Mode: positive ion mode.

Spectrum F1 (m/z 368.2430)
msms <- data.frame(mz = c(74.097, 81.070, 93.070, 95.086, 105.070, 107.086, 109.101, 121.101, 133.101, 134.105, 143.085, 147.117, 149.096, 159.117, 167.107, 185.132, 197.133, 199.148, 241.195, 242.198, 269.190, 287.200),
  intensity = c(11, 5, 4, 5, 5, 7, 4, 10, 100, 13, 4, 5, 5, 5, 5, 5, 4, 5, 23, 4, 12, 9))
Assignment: Ion C20H34NO5+, likely [M+NH4]+ of C20H30O5; structure open. Confidence 0.94. Observed at 335 s.
Peak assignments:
  287.200 C19H27O2+ (loss of CH7NO3)
  269.190 C19H25O+ (loss of CH9NO4)
  241.195 C18H25+ (loss of C2H9NO5)
  199.148 C15H19+ (loss of C5H15NO5)
  185.132 C14H17+ (loss of C6H17NO5)
  167.107 C10H15O2+
  143.085 C11H11+
  107.086 C8H11+
  105.070 C8H9+
  95.086 C7H11+
  93.070 C7H9+
  81.070 C6H9+

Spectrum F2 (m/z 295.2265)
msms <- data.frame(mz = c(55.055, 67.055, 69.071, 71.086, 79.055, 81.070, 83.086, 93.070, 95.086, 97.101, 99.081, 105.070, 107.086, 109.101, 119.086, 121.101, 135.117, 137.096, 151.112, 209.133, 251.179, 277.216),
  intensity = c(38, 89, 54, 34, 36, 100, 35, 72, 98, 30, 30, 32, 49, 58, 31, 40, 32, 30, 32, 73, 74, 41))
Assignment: Ion formula C18H31O3+; adduct and structure open. Confidence 1.00. Observed at 339 s.
Peak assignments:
  277.216 C18H29O2+ (loss of H2O)
  151.112 C10H15O+ (loss of C8H16O2)
  137.096 C9H13O+ (loss of C9H18O2)
  119.086 C9H11+ (loss of C9H20O3)
  109.101 C8H13+ (loss of C10H18O3)
  107.086 C8H11+ (loss of C10H20O3)
  105.070 C8H9+ (loss of C10H22O3)
  99.081 C6H11O+ (loss of C12H20O2)
  97.101 C7H13+ (loss of C11H18O3)
  95.086 C7H11+
  93.070 C7H9+
  83.086 C6H11+
  81.070 C6H9+
  79.055 C6H7+
  71.086 C5H11+
  69.071 C5H9+
  67.055 C5H7+
  55.055 C4H7+

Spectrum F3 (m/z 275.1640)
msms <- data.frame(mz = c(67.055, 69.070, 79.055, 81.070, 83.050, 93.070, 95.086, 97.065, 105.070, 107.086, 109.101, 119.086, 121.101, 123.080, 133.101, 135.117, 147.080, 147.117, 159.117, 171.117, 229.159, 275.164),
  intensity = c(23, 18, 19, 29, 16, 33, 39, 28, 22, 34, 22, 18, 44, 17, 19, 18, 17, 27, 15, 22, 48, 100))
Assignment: Ion formula C17H23O3+; adduct and structure open. Confidence 1.00. Observed at 341 s.
Peak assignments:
  275.164 C17H23O3+ (precursor)
  229.159 C16H21O+ (loss of CH2O2)
  147.080 C10H11O+ (loss of C7H12O2)
  123.080 C8H11O+ (loss of C9H12O2)
  119.086 C9H11+ (loss of C8H12O3)
  109.101 C8H13+ (loss of C9H10O3)
  107.086 C8H11+ (loss of C9H12O3)
  105.070 C8H9+ (loss of C9H14O3)
  97.065 C6H9O+ (loss of C11H14O2)
  95.086 C7H11+ (loss of C10H12O3)
  93.070 C7H9+ (loss of C10H14O3)
  83.050 C5H7O+ (loss of C12H16O2)
  81.070 C6H9+ (loss of C11H14O3)
  79.055 C6H7+ (loss of C11H16O3)
  69.070 C5H9+
  67.055 C5H7+

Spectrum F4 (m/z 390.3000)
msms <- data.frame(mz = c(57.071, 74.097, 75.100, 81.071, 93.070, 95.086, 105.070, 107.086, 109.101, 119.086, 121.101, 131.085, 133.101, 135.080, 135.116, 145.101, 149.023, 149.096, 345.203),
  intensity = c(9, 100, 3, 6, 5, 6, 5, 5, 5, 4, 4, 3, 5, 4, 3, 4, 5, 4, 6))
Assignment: Ion formula C24H40NO3+; adduct and structure open. Confidence 0.99. Observed at 341 s.
Peak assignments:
  149.023 C8H5O3+
  119.086 C9H11+
  109.101 C8H13+
  107.086 C8H11+
  105.070 C8H9+
  95.086 C7H11+
  93.070 C7H9+
  81.071 C6H9+
  57.071 C4H9+

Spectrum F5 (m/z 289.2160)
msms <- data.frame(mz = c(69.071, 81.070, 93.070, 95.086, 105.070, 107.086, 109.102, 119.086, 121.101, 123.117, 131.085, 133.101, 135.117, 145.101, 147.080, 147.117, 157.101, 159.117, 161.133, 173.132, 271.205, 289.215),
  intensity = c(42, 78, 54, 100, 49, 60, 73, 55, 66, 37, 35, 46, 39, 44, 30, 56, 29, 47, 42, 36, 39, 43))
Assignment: Ion formula C19H29O2+; adduct and structure open. Confidence 1.00. Observed at 347 s.
Peak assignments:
  289.215 C19H29O2+ (precursor)
  271.205 C19H27O+ (loss of H2O)
  161.133 C12H17+ (loss of C7H12O2)
  147.080 C10H11O+ (loss of C9H18O)
  119.086 C9H11+ (loss of C10H18O2)
  109.102 C8H13+ (loss of C11H16O2)
  107.086 C8H11+ (loss of C11H18O2)
  105.070 C8H9+ (loss of C11H20O2)
  95.086 C7H11+ (loss of C12H18O2)
  93.070 C7H9+ (loss of C12H20O2)
  81.070 C6H9+
  69.071 C5H9+

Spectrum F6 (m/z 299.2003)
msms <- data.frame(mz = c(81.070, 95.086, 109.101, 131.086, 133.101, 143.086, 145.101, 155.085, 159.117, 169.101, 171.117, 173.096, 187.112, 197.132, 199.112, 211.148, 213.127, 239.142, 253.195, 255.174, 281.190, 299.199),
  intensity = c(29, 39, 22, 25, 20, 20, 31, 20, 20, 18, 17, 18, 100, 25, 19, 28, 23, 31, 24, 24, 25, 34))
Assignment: Ion formula C20H27O2+; adduct and structure open. Confidence 1.00. Observed at 347 s.
Peak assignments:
  299.199 C20H27O2+ (precursor)
  281.190 C20H25O+ (loss of H2O)
  253.195 C19H25+ (loss of CH2O2)
  213.127 C15H17O+ (loss of C5H10O)
  211.148 C16H19+ (loss of C4H8O2)
  199.112 C14H15O+ (loss of C6H12O)
  197.132 C15H17+ (loss of C5H10O2)
  187.112 C13H15O+ (loss of C7H12O)
  173.096 C12H13O+ (loss of C8H14O)
  169.101 C13H13+ (loss of C7H14O2)
  155.085 C12H11+ (loss of C8H16O2)
  143.086 C11H11+ (loss of C9H16O2)
  109.101 C8H13+ (loss of C12H14O2)
  95.086 C7H11+
  81.070 C6H9+

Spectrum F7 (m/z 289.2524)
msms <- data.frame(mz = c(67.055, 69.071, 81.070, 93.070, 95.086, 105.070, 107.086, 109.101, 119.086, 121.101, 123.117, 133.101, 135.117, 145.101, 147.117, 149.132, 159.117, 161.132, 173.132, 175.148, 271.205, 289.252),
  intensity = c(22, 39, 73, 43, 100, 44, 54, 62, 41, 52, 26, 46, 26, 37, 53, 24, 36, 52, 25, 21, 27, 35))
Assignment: Ion formula C20H33O+; adduct and structure open. Confidence 1.00. Observed at 349 s.
Peak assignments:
  289.252 C20H33O+ (precursor)
  175.148 C13H19+ (loss of C7H14O)
  161.132 C12H17+ (loss of C8H16O)
  149.132 C11H17+ (loss of C9H16O)
  119.086 C9H11+ (loss of C11H22O)
  109.101 C8H13+ (loss of C12H20O)
  107.086 C8H11+ (loss of C12H22O)
  105.070 C8H9+ (loss of C12H24O)
  95.086 C7H11+ (loss of C13H22O)
  93.070 C7H9+ (loss of C13H24O)
  81.070 C6H9+
  69.071 C5H9+
  67.055 C5H7+

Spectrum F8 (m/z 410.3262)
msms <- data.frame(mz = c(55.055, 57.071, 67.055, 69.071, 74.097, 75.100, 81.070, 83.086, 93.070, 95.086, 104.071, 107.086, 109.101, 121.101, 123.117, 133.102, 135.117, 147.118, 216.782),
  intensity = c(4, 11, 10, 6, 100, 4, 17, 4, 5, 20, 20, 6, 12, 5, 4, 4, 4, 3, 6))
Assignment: Ion formula C24H44NO4+; adduct and structure open. Confidence 0.97. Observed at 349 s.
Peak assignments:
  109.101 C8H13+
  107.086 C8H11+
  95.086 C7H11+
  93.070 C7H9+
  81.070 C6H9+
  69.071 C5H9+
  67.055 C5H7+
  57.071 C4H9+
  55.055 C4H7+

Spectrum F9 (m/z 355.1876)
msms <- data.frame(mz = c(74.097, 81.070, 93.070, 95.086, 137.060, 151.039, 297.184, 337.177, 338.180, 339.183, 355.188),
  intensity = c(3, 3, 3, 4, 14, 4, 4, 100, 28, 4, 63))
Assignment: Ion C20H28NaO4+, likely [M+Na]+ of C20H28O4; structure open. Confidence 0.95. Observed at 351 s.
Peak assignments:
  355.188 C20H28NaO4+ (precursor)
  337.177 C20H26NaO3+ (loss of H2O)
  137.060 C8H9O2+

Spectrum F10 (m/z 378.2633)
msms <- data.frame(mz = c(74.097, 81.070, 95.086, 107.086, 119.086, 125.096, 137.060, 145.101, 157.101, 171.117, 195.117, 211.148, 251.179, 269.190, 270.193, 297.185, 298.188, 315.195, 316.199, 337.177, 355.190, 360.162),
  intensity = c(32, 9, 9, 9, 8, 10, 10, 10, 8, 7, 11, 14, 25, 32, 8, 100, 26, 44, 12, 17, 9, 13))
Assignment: Ion formula C22H36NO4+; adduct and structure open. Class: Prenol lipids. Confidence 0.99. Observed at 351 s.
Peak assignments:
  315.195 C20H27O3+ (loss of C2H9NO)
  297.185 C20H25O2+ (loss of C2H11NO2)
  269.190 C19H25O+ (loss of C3H11NO3)
  251.179 C19H23+ (loss of C3H13NO4)
  195.117 C15H15+ (loss of C7H21NO4)
  137.060 C8H9O2+
  125.096 C8H13O+
  119.086 C9H11+
  107.086 C8H11+
  95.086 C7H11+
  81.070 C6H9+

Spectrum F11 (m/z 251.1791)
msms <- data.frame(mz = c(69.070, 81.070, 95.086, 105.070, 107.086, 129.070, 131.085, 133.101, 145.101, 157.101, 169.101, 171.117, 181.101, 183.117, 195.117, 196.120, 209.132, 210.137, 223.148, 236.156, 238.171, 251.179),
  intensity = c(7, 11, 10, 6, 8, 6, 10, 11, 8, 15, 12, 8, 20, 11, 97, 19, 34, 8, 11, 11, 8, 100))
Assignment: Ion formula C19H23+; adduct and structure open. Confidence 0.99. Observed at 352 s.
Peak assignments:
  251.179 C19H23+ (precursor)
  236.156 C18H20+•
  223.148 C17H19+ (loss of C2H4)
  209.132 C16H17+ (loss of C3H6)
  195.117 C15H15+ (loss of C4H8)
  183.117 C14H15+ (loss of C5H8)
  181.101 C14H13+ (loss of C5H10)
  169.101 C13H13+ (loss of C6H10)
  129.070 C10H9+ (loss of C9H14)
  107.086 C8H11+ (loss of C11H12)
  105.070 C8H9+ (loss of C11H14)
  95.086 C7H11+ (loss of C12H12)
  81.070 C6H9+ (loss of C13H14)
  69.070 C5H9+ (loss of C14H14)

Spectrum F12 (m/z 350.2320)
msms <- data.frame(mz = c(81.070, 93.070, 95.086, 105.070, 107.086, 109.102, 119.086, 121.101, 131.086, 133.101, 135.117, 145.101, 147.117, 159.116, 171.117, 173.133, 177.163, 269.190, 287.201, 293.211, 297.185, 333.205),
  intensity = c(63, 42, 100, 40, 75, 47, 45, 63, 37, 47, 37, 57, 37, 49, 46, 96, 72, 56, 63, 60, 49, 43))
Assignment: Ion formula C20H32NO4+; adduct and structure open. Confidence 0.99. Observed at 352 s.
Peak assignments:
  297.185 C20H25O2+ (loss of 2 H2O + NH3)
  293.211 C18H29O3+ (loss of C2H3NO)
  287.201 C19H27O2+ (loss of CH5NO2)
  269.190 C19H25O+ (loss of CH7NO3)
  177.163 C13H21+ (loss of C7H11NO4)
  119.086 C9H11+
  109.102 C8H13+
  107.086 C8H11+
  105.070 C8H9+
  95.086 C7H11+
  93.070 C7H9+
  81.070 C6H9+

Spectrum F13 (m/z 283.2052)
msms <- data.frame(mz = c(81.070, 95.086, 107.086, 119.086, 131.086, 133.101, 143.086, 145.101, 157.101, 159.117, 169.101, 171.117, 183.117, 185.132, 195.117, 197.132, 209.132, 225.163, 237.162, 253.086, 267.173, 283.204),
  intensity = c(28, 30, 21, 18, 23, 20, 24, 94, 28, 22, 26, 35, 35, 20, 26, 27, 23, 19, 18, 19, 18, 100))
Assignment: Ion formula C20H27O+; adduct and structure open. Confidence 1.00. Observed at 354 s.
Peak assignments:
  283.204 C20H27O+ (precursor)
  225.163 C17H21+ (loss of C3H6O)
  209.132 C16H17+ (loss of C4H10O)
  197.132 C15H17+ (loss of C5H10O)
  195.117 C15H15+ (loss of C5H12O)
  185.132 C14H17+ (loss of C6H10O)
  183.117 C14H15+ (loss of C6H12O)
  169.101 C13H13+ (loss of C7H14O)
  143.086 C11H11+ (loss of C9H16O)
  119.086 C9H11+ (loss of C11H16O)
  107.086 C8H11+ (loss of C12H16O)
  95.086 C7H11+ (loss of C13H16O)
  81.070 C6H9+

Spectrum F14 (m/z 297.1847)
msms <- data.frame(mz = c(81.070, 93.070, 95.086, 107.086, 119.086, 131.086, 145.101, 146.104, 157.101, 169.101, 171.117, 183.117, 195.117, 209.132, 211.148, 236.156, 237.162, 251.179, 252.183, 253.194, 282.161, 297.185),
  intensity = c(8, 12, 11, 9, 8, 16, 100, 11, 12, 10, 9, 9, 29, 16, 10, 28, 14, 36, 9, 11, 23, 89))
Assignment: Ion formula C20H25O2+; adduct and structure open. Class: Prenol lipids. Confidence 1.00. Observed at 356 s.
Peak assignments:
  297.185 C20H25O2+ (precursor)
  282.161 C19H22O2+•
  253.194 C19H25+ (loss of CO2)
  251.179 C19H23+ (loss of CH2O2)
  236.156 C18H20+•
  211.148 C16H19+ (loss of C4H6O2)
  209.132 C16H17+ (loss of C4H8O2)
  195.117 C15H15+ (loss of C5H10O2)
  183.117 C14H15+ (loss of C6H10O2)
  169.101 C13H13+ (loss of C7H12O2)
  119.086 C9H11+ (loss of C11H14O2)
  107.086 C8H11+ (loss of C12H14O2)
  95.086 C7H11+
  93.070 C7H9+
  81.070 C6H9+

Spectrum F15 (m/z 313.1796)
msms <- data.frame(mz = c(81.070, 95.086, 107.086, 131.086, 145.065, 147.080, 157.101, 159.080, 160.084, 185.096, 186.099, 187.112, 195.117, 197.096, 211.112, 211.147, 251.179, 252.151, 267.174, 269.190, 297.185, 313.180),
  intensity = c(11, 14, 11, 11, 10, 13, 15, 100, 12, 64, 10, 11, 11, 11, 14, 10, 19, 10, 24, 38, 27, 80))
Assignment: Ion formula C20H25O3+; adduct and structure open. Class: Prenol lipids. Confidence 1.00. Observed at 358 s.
Peak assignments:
  313.180 C20H25O3+ (precursor)
  269.190 C19H25O+ (loss of CO2)
  267.174 C19H23O+ (loss of CH2O2)
  252.151 C18H20O+•
  251.179 C19H23+ (loss of CH2O3)
  211.147 C16H19+ (loss of C4H6O3)
  211.112 C15H15O+ (loss of C5H10O2)
  197.096 C14H13O+ (loss of C6H12O2)
  195.117 C15H15+ (loss of C5H10O3)
  187.112 C13H15O+ (loss of C7H10O2)
  185.096 C13H13O+ (loss of C7H12O2)
  159.080 C11H11O+ (loss of C9H14O2)
  147.080 C10H11O+ (loss of C10H14O2)
  145.065 C10H9O+ (loss of C10H16O2)
  107.086 C8H11+
  95.086 C7H11+
  81.070 C6H9+

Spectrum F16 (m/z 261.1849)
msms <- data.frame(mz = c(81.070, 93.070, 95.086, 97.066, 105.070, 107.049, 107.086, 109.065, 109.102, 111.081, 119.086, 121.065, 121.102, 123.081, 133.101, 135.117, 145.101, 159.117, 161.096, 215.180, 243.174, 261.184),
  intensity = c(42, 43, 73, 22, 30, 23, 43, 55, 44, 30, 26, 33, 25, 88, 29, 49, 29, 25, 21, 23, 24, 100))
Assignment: Ion formula C17H25O2+; adduct and structure open. Confidence 1.00. Observed at 359 s.
Peak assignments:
  261.184 C17H25O2+ (precursor)
  243.174 C17H23O+ (loss of H2O)
  215.180 C16H23+ (loss of CH2O2)
  161.096 C11H13O+ (loss of C6H12O)
  123.081 C8H11O+ (loss of C9H14O)
  121.065 C8H9O+ (loss of C9H16O)
  119.086 C9H11+ (loss of C8H14O2)
  111.081 C7H11O+ (loss of C10H14O)
  109.102 C8H13+ (loss of C9H12O2)
  109.065 C7H9O+ (loss of C10H16O)
  107.086 C8H11+ (loss of C9H14O2)
  107.049 C7H7O+ (loss of C10H18O)
  105.070 C8H9+ (loss of C9H16O2)
  97.066 C6H9O+ (loss of C11H16O)
  95.086 C7H11+ (loss of C10H14O2)
  93.070 C7H9+ (loss of C10H16O2)
  81.070 C6H9+ (loss of C11H16O2)

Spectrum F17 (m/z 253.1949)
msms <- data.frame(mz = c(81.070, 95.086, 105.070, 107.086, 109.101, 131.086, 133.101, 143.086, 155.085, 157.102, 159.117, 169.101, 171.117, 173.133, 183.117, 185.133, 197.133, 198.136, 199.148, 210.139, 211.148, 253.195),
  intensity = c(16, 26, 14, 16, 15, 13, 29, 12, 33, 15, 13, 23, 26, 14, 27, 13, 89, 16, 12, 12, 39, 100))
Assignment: Ion formula C19H25+; adduct and structure open. Confidence 1.00. Observed at 363 s.
Peak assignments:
  253.195 C19H25+ (precursor)
  211.148 C16H19+ (loss of C3H6)
  199.148 C15H19+ (loss of C4H6)
  197.133 C15H17+ (loss of C4H8)
  185.133 C14H17+ (loss of C5H8)
  183.117 C14H15+ (loss of C5H10)
  169.101 C13H13+ (loss of C6H12)
  155.085 C12H11+ (loss of C7H14)
  143.086 C11H11+ (loss of C8H14)
  109.101 C8H13+ (loss of C11H12)
  107.086 C8H11+ (loss of C11H14)
  105.070 C8H9+ (loss of C11H16)
  95.086 C7H11+ (loss of C12H14)
  81.070 C6H9+ (loss of C13H16)

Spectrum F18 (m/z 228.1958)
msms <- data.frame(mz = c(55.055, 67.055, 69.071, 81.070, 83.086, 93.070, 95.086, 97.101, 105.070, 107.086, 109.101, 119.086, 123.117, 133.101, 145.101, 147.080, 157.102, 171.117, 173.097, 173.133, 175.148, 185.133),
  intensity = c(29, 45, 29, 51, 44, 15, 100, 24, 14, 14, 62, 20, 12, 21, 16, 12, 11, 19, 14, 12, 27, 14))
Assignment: Ion formula C13H26NO2+; adduct and structure open. Confidence 1.00. Observed at 368 s.
Peak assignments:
  175.148 C13H19+ (loss of 2 H2O + NH3)
  119.086 C9H11+ (loss of C4H15NO2)
  109.101 C8H13+ (loss of C5H13NO2)
  107.086 C8H11+ (loss of C5H15NO2)
  105.070 C8H9+ (loss of C5H17NO2)
  97.101 C7H13+ (loss of C6H13NO2)
  95.086 C7H11+ (loss of C6H15NO2)
  93.070 C7H9+ (loss of C6H17NO2)
  83.086 C6H11+ (loss of C7H15NO2)
  81.070 C6H9+ (loss of C7H17NO2)
  69.071 C5H9+ (loss of C8H17NO2)
  67.055 C5H7+ (loss of C8H19NO2)
  55.055 C4H7+ (loss of C9H19NO2)

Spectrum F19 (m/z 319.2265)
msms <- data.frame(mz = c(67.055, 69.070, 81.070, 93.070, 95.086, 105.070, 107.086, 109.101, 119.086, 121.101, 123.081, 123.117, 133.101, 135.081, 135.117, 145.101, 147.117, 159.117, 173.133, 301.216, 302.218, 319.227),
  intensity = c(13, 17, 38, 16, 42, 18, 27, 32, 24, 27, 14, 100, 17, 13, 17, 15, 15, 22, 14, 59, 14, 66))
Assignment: Ion formula C20H31O3+; adduct and structure open. Confidence 1.00. Observed at 375 s.
Peak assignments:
  319.227 C20H31O3+ (precursor)
  301.216 C20H29O2+ (loss of H2O)
  135.081 C9H11O+ (loss of C11H20O2)
  123.081 C8H11O+ (loss of C12H20O2)
  119.086 C9H11+
  109.101 C8H13+
  107.086 C8H11+
  105.070 C8H9+
  95.086 C7H11+
  93.070 C7H9+
  81.070 C6H9+
  69.070 C5H9+
  67.055 C5H7+

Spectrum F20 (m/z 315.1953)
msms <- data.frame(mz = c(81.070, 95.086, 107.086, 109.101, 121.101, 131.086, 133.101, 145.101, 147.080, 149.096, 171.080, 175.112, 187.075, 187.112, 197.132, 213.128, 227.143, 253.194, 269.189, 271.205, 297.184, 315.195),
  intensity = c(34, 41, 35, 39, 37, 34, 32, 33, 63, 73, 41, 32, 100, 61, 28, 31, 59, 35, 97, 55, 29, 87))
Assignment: Ion formula C20H27O3+; adduct and structure open. Confidence 0.99. Observed at 376 s.
Peak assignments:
  315.195 C20H27O3+ (precursor)
  297.184 C20H25O2+ (loss of H2O)
  271.205 C19H27O+ (loss of CO2)
  227.143 C16H19O+ (loss of C4H8O2)
  213.128 C15H17O+ (loss of C5H10O2)
  197.132 C15H17+ (loss of C5H10O3)
  187.112 C13H15O+ (loss of C7H12O2)
  187.075 C12H11O2+ (loss of C8H16O)
  175.112 C12H15O+ (loss of C8H12O2)
  171.080 C12H11O+ (loss of C8H16O2)
  147.080 C10H11O+ (loss of C10H16O2)
  109.101 C8H13+
  107.086 C8H11+
  95.086 C7H11+
  81.070 C6H9+

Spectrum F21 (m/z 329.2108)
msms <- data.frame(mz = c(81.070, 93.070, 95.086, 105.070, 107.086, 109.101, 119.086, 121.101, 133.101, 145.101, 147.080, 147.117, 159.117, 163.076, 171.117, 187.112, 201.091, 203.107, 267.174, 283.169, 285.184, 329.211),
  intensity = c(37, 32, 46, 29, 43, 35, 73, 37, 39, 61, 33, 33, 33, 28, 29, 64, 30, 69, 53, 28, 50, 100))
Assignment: Ion formula C21H29O3+; adduct and structure open. Confidence 0.98. Observed at 380 s.
Peak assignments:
  329.211 C21H29O3+ (precursor)
  283.169 C19H23O2+ (loss of C2H6O)
  267.174 C19H23O+ (loss of C2H6O2)
  203.107 C13H15O2+ (loss of C8H14O)
  201.091 C13H13O2+ (loss of C8H16O)
  187.112 C13H15O+ (loss of C8H14O2)
  163.076 C10H11O2+ (loss of C11H18O)
  147.080 C10H11O+ (loss of C11H18O2)
  119.086 C9H11+
  109.101 C8H13+
  107.086 C8H11+
  105.070 C8H9+
  95.086 C7H11+
  93.070 C7H9+
  81.070 C6H9+

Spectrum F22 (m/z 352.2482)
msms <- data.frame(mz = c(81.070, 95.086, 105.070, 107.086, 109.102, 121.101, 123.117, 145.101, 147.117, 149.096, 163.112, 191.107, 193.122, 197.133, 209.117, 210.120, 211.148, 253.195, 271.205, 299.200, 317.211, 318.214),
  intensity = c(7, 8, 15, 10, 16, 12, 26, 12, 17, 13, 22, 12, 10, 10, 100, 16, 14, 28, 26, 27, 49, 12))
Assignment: Ion C20H34NO4+, likely [M+NH4]+ of C20H30O4; structure open. Confidence 0.98. Observed at 385 s.
Peak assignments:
  317.211 C20H29O3+ (loss of H2O + NH3)
  299.200 C20H27O2+ (loss of 2 H2O + NH3)
  253.195 C19H25+ (loss of CH9NO4)
  209.117 C12H17O3+ (loss of C8H17NO)
  193.122 C12H17O2+ (loss of C8H17NO2)
  191.107 C12H15O2+ (loss of C8H19NO2)
  163.112 C11H15O+ (loss of C9H19NO3)
  109.102 C8H13+
  107.086 C8H11+
  105.070 C8H9+
  95.086 C7H11+
  81.070 C6H9+

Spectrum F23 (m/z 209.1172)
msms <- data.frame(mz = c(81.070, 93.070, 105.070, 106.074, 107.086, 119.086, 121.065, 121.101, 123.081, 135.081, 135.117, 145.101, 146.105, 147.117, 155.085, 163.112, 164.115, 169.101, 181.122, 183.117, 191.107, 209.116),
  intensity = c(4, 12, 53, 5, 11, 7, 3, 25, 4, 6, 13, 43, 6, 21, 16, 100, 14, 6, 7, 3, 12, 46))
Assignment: Ion formula C12H17O3+; adduct and structure open. Confidence 1.00. Co-elutes with F22, which gives this ion as a fragment: possibly formed in the source. Observed at 386 s.
Peak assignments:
  209.116 C12H17O3+ (precursor)
  191.107 C12H15O2+ (loss of H2O)
  181.122 C11H17O2+ (loss of CO)
  163.112 C11H15O+ (loss of CH2O2)
  155.085 C12H11+ (loss of 3 H2O)
  135.081 C9H11O+ (loss of C3H6O2)
  119.086 C9H11+ (loss of C3H6O3)
  107.086 C8H11+ (loss of C4H6O3)
  105.070 C8H9+ (loss of C4H8O3)
  93.070 C7H9+ (loss of C5H8O3)
  81.070 C6H9+ (loss of C6H8O3)

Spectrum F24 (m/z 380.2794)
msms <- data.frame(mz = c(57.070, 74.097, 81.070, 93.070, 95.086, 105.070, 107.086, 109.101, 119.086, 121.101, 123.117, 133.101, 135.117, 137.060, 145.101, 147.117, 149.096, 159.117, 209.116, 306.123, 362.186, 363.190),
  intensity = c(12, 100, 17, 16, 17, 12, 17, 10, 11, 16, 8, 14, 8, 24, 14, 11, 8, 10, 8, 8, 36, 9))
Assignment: Ion formula C22H38NO4+; adduct and structure open. Confidence 0.99. Observed at 386 s.
Peak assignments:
  137.060 C8H9O2+
  119.086 C9H11+
  109.101 C8H13+
  107.086 C8H11+
  105.070 C8H9+
  95.086 C7H11+
  93.070 C7H9+
  81.070 C6H9+
  57.070 C4H9+

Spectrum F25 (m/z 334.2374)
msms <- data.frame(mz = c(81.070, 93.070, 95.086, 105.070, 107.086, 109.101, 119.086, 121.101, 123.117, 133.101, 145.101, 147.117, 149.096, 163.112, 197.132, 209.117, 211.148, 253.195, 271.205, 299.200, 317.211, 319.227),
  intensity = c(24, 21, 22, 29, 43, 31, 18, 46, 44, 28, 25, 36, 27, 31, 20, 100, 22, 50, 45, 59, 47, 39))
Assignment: Ion formula C20H32NO3+; adduct and structure open. Confidence 1.00. Observed at 387 s.
Peak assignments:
  317.211 C20H29O3+ (loss of NH3)
  299.200 C20H27O2+ (loss of H2O + NH3)
  271.205 C19H27O+ (loss of CH5NO2)
  253.195 C19H25+ (loss of CH7NO3)
  209.117 C12H17O3+ (loss of C8H15N)
  163.112 C11H15O+ (loss of C9H17NO2)
  119.086 C9H11+
  109.101 C8H13+
  107.086 C8H11+
  105.070 C8H9+
  95.086 C7H11+
  93.070 C7H9+
  81.070 C6H9+

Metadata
Source given for the study: environmental samples
Acquired on: Q Exactive HF
Preparation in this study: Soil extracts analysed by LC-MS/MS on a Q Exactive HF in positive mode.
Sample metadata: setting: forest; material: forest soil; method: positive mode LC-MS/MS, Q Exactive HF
Study: Tuebingen Forest Soil Meta-Metabolome
Tags: Soil, Meta-Metabolome
